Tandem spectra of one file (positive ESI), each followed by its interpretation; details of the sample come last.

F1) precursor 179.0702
major: m/z 147.044 [C9H7O2+ coumaroyl acylium] / 161.060 [C10H9O2+ (H2O lost)] / 179.070 [precursor] / 119.049 [C8H7O+ (C2H4O2 lost)]
moderate: m/z 55.018 [C3H3O+ (C7H8O2 lost)] / 133.065 [C9H9O+ (CH2O2 lost)] / 105.070 [C8H9+ (C2H2O3 lost)] / 91.054 [C7H7+ benzyl/tropylium] / 58.066 / 148.047
minor: m/z 162.063 / 120.052 / 146.036 / 123.044 [C7H7O2+ (C3H4O lost)] / 95.049 [C6H7O+ (C4H4O2 lost)] / 115.054 [C9H7+ (CH2O2 + H2O lost)] / 134.068
ID: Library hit: Coniferyl aldehyde; C10H10O3; [M+H]+; COc1cc(C=CC=O)ccc1O. It comes off at 2.6 min.

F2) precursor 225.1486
major: m/z 207.138 [C13H19O2+ (H2O lost)]
moderate: m/z 137.096 [C9H13O+ (C4H8O2 lost)] / 149.096 [C10H13O+ (C3H8O2 lost)] / 93.070 [C7H9+ (C6H12O3 lost)] / 165.055 / 99.044 [C5H7O2+ (C8H14O lost)] / 71.049 [C4H7O+ (C9H14O2 lost)] / 121.065 [C8H9O+ (C5H12O2 lost)] / 208.142 / 109.065 [C7H9O+ (C6H12O2 lost)] / 189.126 [C13H17O+ (2 H2O lost)] / 123.080 [C8H11O+ (C5H10O2 lost)] / 225.151 [precursor]
minor: m/z 147.116 [C11H15+ (C2H6O3 lost)] / 162.008 / 159.969 / 113.964 / 119.085 [C9H11+ (C4H10O3 lost)] / 95.086 [C7H11+ (C6H10O3 lost)] / 143.997 / 79.054 [C6H7+ (C7H14O3 lost)] / 84.960 / 165.128 [C11H17O+ (C2H4O2 lost)] / 58.066 / 107.086 [C8H11+ (C5H10O3 lost)] / 99.080 [C6H11O+ (C7H10O2 lost)] / 141.958 / 139.039 [C7H7O3+ (C6H14 lost)] / 95.049 [C6H7O+ (C7H14O2 lost)] / 161.096 [C11H13O+ (C2H8O2 lost)] / 97.065 [C6H9O+ (C7H12O2 lost)] / 155.974 / 207.102 / 200.972 / 189.091 / 127.075
ID: The ion is C13H21O3+. It comes off at 2.7 min.

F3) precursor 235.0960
major: m/z 175.075 [C11H11O2+ (C2H4O2 lost)] / 235.096 [precursor]
moderate: m/z 193.086 [C11H13O3+ (C2H2O lost)] / 217.086 [C13H13O3+ (H2O lost)] / 147.080 [C10H11O+ (C3H4O3 lost)] / 176.079 / 101.060 [C5H9O2+ (C8H6O2 lost)] / 177.054 [C10H9O3+ (C3H6O lost)] / 217.159 / 119.086 [C9H11+ (C4H4O4 lost)] / 179.107 [C11H15O2+ (C2O2 lost)]
minor: m/z 84.960 / 210.952 / 81.070 [C6H9+ (C7H6O4 lost)] / 175.111 / 57.070 [C4H9+ (C9H6O4 lost)] / 161.096 [C11H13O+ (C2H2O3 lost)] / 218.091 / 91.054 / 149.060 / 194.089 / 217.123 / 58.066 / 88.021 / 105.070 / 121.101 / 109.065 / 145.101 / 157.101 / 161.059 / 189.127 / 107.086 / 133.101 / 171.117 / 174.100 / 60.081
ID: The ion is C13H15O4+. It comes off at 2.6 min.

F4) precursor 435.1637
major: m/z 181.049 [C9H9O4+] / 167.070 [C9H11O3+]
moderate: m/z 233.081 [C13H13O4+] / 417.155 [C22H25O8+ (H2O lost)] / 107.049 [C7H7O+] / 182.053
minor: m/z 219.102 [C13H15O3+] / 127.039 [C6H7O3+] / 263.090 [C14H15O5+ (C8H12O4 lost)] / 221.044 [C11H9O5+] / 187.075 [C12H11O2+] / 221.080 [C12H13O4+] / 209.076 / 195.065 [C10H11O4+] / 208.072 / 387.144 / 234.085 / 205.085 / 59.061 / 418.159 / 79.054 / 252.058 / 161.024 / 381.137 / 183.063 / 201.053 / 161.059 / 149.024 / 90.976 / 125.060 / 69.034 / 332.077 / 145.064 / 189.055 / 67.055 / 140.906
ID: Likely formula C22H26O9 ([M+H]+, ion C22H27O9+). It comes off at 2.9 min.
Chance of each structure for C22H26O9 [M+H]+: Ciwujiatone, COc1cc(C(=O)C2COC(c3cc(OC)c(O)c(OC)c3)C2CO)cc(OC)c1O (49%); something else (51%)

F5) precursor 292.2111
major: m/z 139.075 [C8H11O2+ (C6H19NO3 lost)] / 111.080 [C7H11O+ (C7H19NO4 lost)]
moderate: m/z 93.070 [C7H9+ (C7H21NO5 lost)] / 95.085 [C7H11+ (C7H19NO5 lost)] / 123.080 [C8H11O+ (C6H19NO4 lost)] / 157.086 [C8H13O3+ (C6H17NO2 lost)] / 221.153 [C14H21O2+ (H9NO3 lost)]
minor: m/z 99.080 [C6H11O+ (C8H19NO4 lost)] / 140.079 / 67.055 [C5H7+] / 121.065 [C8H9O+ (C6H21NO4 lost)] / 69.070 [C5H9+] / 79.054 [C6H7+] / 71.086 [C5H11+] / 95.049 [C6H7O+ (C8H23NO4 lost)] / 83.086 [C6H11+] / 81.070 [C6H9+] / 155.107 [C9H15O2+ (C5H15NO3 lost)] / 195.138 [C12H19O2+ (C2H11NO3 lost)] / 97.065 [C6H9O+ (C8H21NO4 lost)] / 239.164 [C14H23O3+ (2 H2O + NH3 lost)] / 91.054 [C7H7+] / 112.084 / 137.096 [C9H13O+ (C5H17NO4 lost)] / 133.101 [C10H13+ (C4H17NO5 lost)] / 55.055 [C4H7+] / 275.199 / 109.101 / 107.085 / 105.070 / 115.039
ID: Likely formula C14H26O5 ([M+NH4]+, ion C14H30NO5+). It comes off at 2.8 min.
Chance of each structure for C14H26O5 [M+NH4]+: CCCCCC(O)C1CC(O)C(CCCC(=O)O)O1 (15%); something else (85%)

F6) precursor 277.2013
major: m/z 223.170 [C14H23O2+ (3 H2O lost)] / 178.087 / 99.080 [C6H11O+ (C8H18O4 lost)] / 71.086 [C5H11+]
moderate: m/z 139.112 [C9H15O+ (C5H14O4 lost)] / 205.159 [C14H21O+ (H8O4 lost)] / 113.096 [C7H13O+ (C7H16O4 lost)] / 97.065 [C6H9O+ (C8H20O4 lost)] / 107.086 [C8H11+ (C6H18O5 lost)] / 93.070 [C7H9+ (C7H20O5 lost)] / 163.148 [C12H19+ (C2H10O5 lost)] / 135.081 [C9H11O+ (C5H18O4 lost)] / 121.101 [C9H13+ (C5H16O5 lost)] / 224.173 / 187.148 [C14H19+ (H10O5 lost)] / 85.101 [C6H13+ (C8H16O5 lost)] / 95.086 [C7H11+ (C7H18O5 lost)] / 180.066 / 81.070 [C6H9+ (C8H20O5 lost)] / 258.148 / 149.096 [C10H13O+ (C4H16O4 lost)] / 177.164 [C13H21+ (CH8O5 lost)] / 139.075 [C8H11O2+ (C6H18O3 lost)] / 179.090 / 79.054 [C6H7+ (C8H22O5 lost)] / 109.101 [C8H13+ (C6H16O5 lost)] / 153.091 / 207.081 / 111.081 [C7H11O+ (C7H18O4 lost)] / 69.070 [C5H9+]
minor: m/z 161.096 [C11H13O+ (C3H16O4 lost)] / 241.180 [C14H25O3+ (2 H2O lost)] / 206.163 / 131.086 [C10H11+ (C4H18O5 lost)] / 119.086 [C9H11+ (C5H18O5 lost)] / 67.055 [C5H7+]
ID: Likely formula C14H28O5 ([M+H]+, ion C14H29O5+). It comes off at 3.0 min.

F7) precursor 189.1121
major: m/z 125.096 [C8H13O+ (CH2O2 + H2O lost)] / 97.101 [C7H13+ (C2H4O4 lost)]
moderate: m/z 189.113 [precursor] / 83.086 [C6H11+ (C3H6O4 lost)] / 130.025 / 107.086 [C8H11+ (CH6O4 lost)] / 55.055 [C4H7+ (C5H10O4 lost)] / 69.034 [C4H5O+ (C5H12O3 lost)] / 104.045 / 166.981 / 67.055 [C5H7+ (C4H10O4 lost)] / 171.045
minor: m/z 81.070 [C6H9+ (C3H8O4 lost)] / 135.081 [C9H11O+ (3 H2O lost)] / 165.982 / 87.019 / 93.070 [C7H9+ (C2H8O4 lost)] / 161.096 / 88.953 / 79.055 [C6H7+ (C3H10O4 lost)] / 98.104 / 107.060 / 114.971 / 126.099 / 143.086 / 83.050 / 162.055 / 60.045 / 171.101 / 148.087 / 137.987 / 143.106 / 56.965 / 121.966 / 147.051 / 138.986
ID: Likely formula C9H16O4 ([M+H]+, ion C9H17O4+). It comes off at 2.7 min.
Chance of each structure for C9H16O4 [M+H]+: Azelaic acid, O=C(O)CCCCCCCC(=O)O (14%); something else (86%)

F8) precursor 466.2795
major: m/z 466.281 [precursor]
moderate: m/z 249.113 [C14H17O4+] / 94.065 [C6H8N+] / 328.227 [C21H30NO2+ (C4H10O5 lost)] / 208.169 [C13H22NO+] / 310.215 [C18H30O4+•] / 448.269 [C25H38NO6+ (H2O lost)] / 194.154 [C12H20NO+]
minor: m/z 151.038 [C8H7O3+] / 82.065 [C5H8N+] / 245.045 [C13H9O5+] / 224.165 [C13H22NO2+] / 91.054 [C7H7+] / 123.044 [C7H7O2+] / 396.260 / 389.247 / 292.205 [C18H28O3+•] / 108.081 [C7H10N+] / 229.011
ID: Level 4: C25H40NO7+. It comes off at 2.9 min.

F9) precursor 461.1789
major: m/z 461.179 [precursor] / 234.086 [C11H15NaO4+•]
moderate: m/z 233.080 / 173.060 [C11H9O2+] / 235.092
minor: m/z 219.063 [C10H12NaO4+] / 145.065 [C10H9O+] / 383.825 / 66.099
ID: Likely formula C22H30O9 ([M+Na]+, ion C22H30NaO9+). It comes off at 2.7 min.
Chance of each structure for C22H30O9 [M+Na]+: COc1cc(C(O)C(CO)Oc2c(OC)cc(CCCO)cc2OC)cc(OC)c1O (51%); something else (49%)

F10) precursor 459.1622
major: m/z 234.086 [C11H15NaO4+•]
moderate: m/z 459.159 [precursor] / 235.091
minor: m/z 219.063 [C10H12NaO4+] / 189.053 [C9H10NaO3+] / 429.152
ID: Likely formula C22H28O9 ([M+Na]+, ion C22H28NaO9+). It comes off at 3.0 min.
Chance of each structure for C22H28O9 [M+Na]+: COc1cc(C(=O)C(CO)Oc2c(OC)cc(CCCO)cc2OC)cc(OC)c1O (in silico) (17%); something else (83%)

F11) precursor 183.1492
major: m/z 72.081 [C4H10N+ (C6H9NO lost)]
moderate: m/z 113.964 / 156.138 [C9H18NO+ (HCN lost)]
minor: m/z 57.070 [C4H9+ (C6H10N2O lost)] / 131.974 / 73.084 / 159.969 / 100.076 / 141.959 / 72.937
ID: Likely formula C10H18N2O ([M+H]+, ion C10H19N2O+). It comes off at 2.9 min.

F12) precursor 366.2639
major: m/z 366.264 [precursor]
moderate: m/z 348.253 [C21H34NO3+ (H2O lost)] / 312.232 [C21H30NO+ (3 H2O lost)] / 330.243 [C21H32NO2+ (2 H2O lost)]
minor: m/z 244.191 [C13H26NO3+ (C8H10O lost)] / 91.054 [C7H7+] / 349.257 / 105.070 [C8H9+] / 117.070 [C9H9+] / 313.236 / 260.200 [C17H26NO+ (C4H10O3 lost)] / 82.065 [C5H8N+] / 331.244 / 131.085 [C10H11+] / 90.977 / 226.180 [C13H24NO2+ (C8H12O2 lost)] / 67.055 [C5H7+] / 137.059 [C8H9O2+] / 81.070 [C6H9+] / 94.065 [C6H8N+] / 135.138
ID: The ion is C21H36NO4+. It comes off at 2.6 min.

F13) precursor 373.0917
major: m/z 162.068 [C10H10O2+•] / 193.013 [C9H5O5+ (C10H12O3 lost)]
moderate: m/z 323.055 [C18H11O6+ (CH6O2 lost)] / 131.049 [C9H7O+] / 163.075 [C10H11O2+] / 165.018 [C8H5O4+] / 161.060 [C10H9O2+] / 355.082 [C19H15O7+ (H2O lost)] / 130.041 [C9H6O+•] / 324.059 / 147.044 [C9H7O2+]
minor: m/z 150.068 / 195.029 [C9H7O5+ (C10H10O3 lost)] / 187.039 / 194.017 / 373.090 [precursor] / 356.086 / 132.057 / 323.092 / 343.083 / 164.079
ID: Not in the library, but it fragments like Cleomiscosin A (COc1cc(C2Oc3c(OC)cc4ccc(=O)oc4c3OC2CO)ccc1O) offset by -14.0157 = -CH2. Likely C19H16O8, observed as [M+H]+. Treat the relationship as a lead only. It comes off at 2.7 min.

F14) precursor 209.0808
major: m/z 177.055 [C10H9O3+ (CH4O lost)] / 55.018 [C3H3O+ (C8H10O3 lost)] / 209.081 [precursor] / 149.060 [C9H9O2+ (C2H4O2 lost)]
moderate: m/z 191.070 [C11H11O3+ (H2O lost)] / 84.960 / 145.028 [C9H5O2+ (C2H8O2 lost)] / 121.065 [C8H9O+ (C3H4O3 lost)] / 143.997 / 103.054 [C8H7+ (C3H6O4 lost)] / 150.066 / 131.049 [C9H7O+ (C2H6O3 lost)] / 153.055 [C8H9O3+ (C3H4O lost)] / 181.086 / 168.077 / 93.070 [C7H9+ (C4H4O4 lost)] / 178.058
minor: m/z 163.075 / 102.970 / 91.054 [C7H7+ (C4H6O4 lost)] / 192.073 / 125.986 / 117.034 [C8H5O+ (C3H8O3 lost)] / 107.049 [C7H7O+ (C4H6O3 lost)] / 111.044 / 148.052 / 147.044 [C9H7O2+ (C2H6O2 lost)] / 125.060 / 176.047 / 194.058 / 163.039 / 166.063 / 146.031 / 79.054 / 95.049 / 184.969
ID: Formula C11H12O4, ion [M+H]+. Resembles Sinapaldehyde (COc1cc(C=CC=O)cc(OC)c1O) but not peak for peak; possibly an isomer. It comes off at 2.7 min.

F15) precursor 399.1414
major: m/z 399.141 [precursor] / 204.076 [C10H13NaO3+•]
moderate: m/z 369.131 [C19H22NaO6+ (CH2O lost)]
minor: m/z 205.079 / 201.052 [C10H10NaO3+ (C10H14O4 lost)] / 187.036 [C9H8NaO3+] / 370.134 / 189.052 [C9H10NaO3+] / 218.055 / 159.042 [C8H8NaO2+] / 381.131
ID: Likely formula C20H24O7 ([M+Na]+, ion C20H24NaO7+). It comes off at 2.9 min.
Chance of each structure for C20H24O7 [M+Na]+: COc1cc(C(=O)C(CO)Oc2ccc(CCCO)cc2OC)ccc1O (in silico) (21%); something else (79%)

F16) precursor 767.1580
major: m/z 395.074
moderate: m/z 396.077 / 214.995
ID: The ion is C38H32NaO16+. It comes off at 2.8 min.

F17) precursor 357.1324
major: m/z 137.060 [C8H9O2+] / 203.070 [C12H11O3+ (C8H10O3 lost)] / 175.076 [C11H11O2+ (C9H10O4 lost)]
moderate: m/z 339.123 [C20H19O5+ (H2O lost)] / 277.084 [C18H13O3+ (C2H8O3 lost)] / 307.095 [C19H15O4+ (CH6O2 lost)] / 357.133 [precursor] / 215.070 [C13H11O3+ (C7H10O3 lost)] / 204.073 / 161.060 [C10H9O2+ (C10H12O4 lost)] / 309.111 [C19H17O4+ (CH4O2 lost)]
minor: m/z 90.977 / 177.055 [C10H9O3+ (C10H12O3 lost)] / 138.063 / 327.122 [C19H19O5+ (CH2O lost)] / 89.060 [C4H9O2+] / 279.101 [C18H15O3+ (C2H6O3 lost)] / 55.018 [C3H3O+] / 162.068 / 249.091 [C17H13O2+ (C3H8O4 lost)] / 185.059 [C12H9O2+ (C8H12O4 lost)] / 187.075 [C12H11O2+ (C8H10O4 lost)] / 278.090 / 150.067 / 176.080 / 294.089 / 153.055 / 140.068 / 147.044 / 209.044 / 151.039 / 123.044 / 109.065 / 125.060 / 317.027 / 168.023
ID: The ion is C20H21O6+. It comes off at 2.7 min.
Chance of each structure: Balanophonin, COc1cc(C2Oc3c(OC)cc(C=CC=O)cc3C2CO)ccc1O as [M+H]+ (17%); Erythro-Guaiacylglycerol-beta-coniferyl aldehyde ether, COc1cc(C(O)C(CO)Oc2ccc(C=CC=O)cc2OC)ccc1O as [M+H-H2O]+ (4%); Pluviatilol, COc1cc(C2OCC3C(c4ccc5c(c4)OCO5)OCC23)ccc1O as [M+H]+ (3%); something else (76%)

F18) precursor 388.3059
major: m/z 388.306 [precursor]
moderate: m/z 328.285 [C19H38NO3+ (C2H4O2 lost)] / 292.263 [C19H34NO+ (C2H8O4 lost)] / 96.081 [C6H10N+] / 310.273 [C19H36NO2+ (C2H6O3 lost)] / 167.071 [C9H11O3+] / 217.081
minor: m/z 178.062 / 151.039 [C8H7O3+] / 370.295 [C21H40NO4+ (H2O lost)] / 329.288 / 196.073 / 193.049 / 84.081 [C5H10N+] / 137.059 [C8H9O2+] / 311.276 / 89.060 / 293.266 / 108.080 [C7H10N+] / 181.051 / 114.092 [C6H12NO+] / 191.069 / 205.083 / 369.097 / 203.069 / 219.065 / 153.056 [C8H9O3+] / 165.054 [C9H9O3+] / 206.082 / 177.054 / 167.083 / 123.044 [C7H7O2+]
ID: Best ion formula, uncertain: C21H42NO5+. It comes off at 2.9 min.

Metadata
Species: Mus musculus
MS platform: Q Exactive
Preparation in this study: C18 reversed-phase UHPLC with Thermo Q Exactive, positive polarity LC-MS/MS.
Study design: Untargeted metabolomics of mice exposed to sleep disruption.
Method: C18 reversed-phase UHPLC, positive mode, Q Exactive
Treatment: sleep disruption (group not specified)
Strain: C57BL/6N
Title: ONR MouseStudy
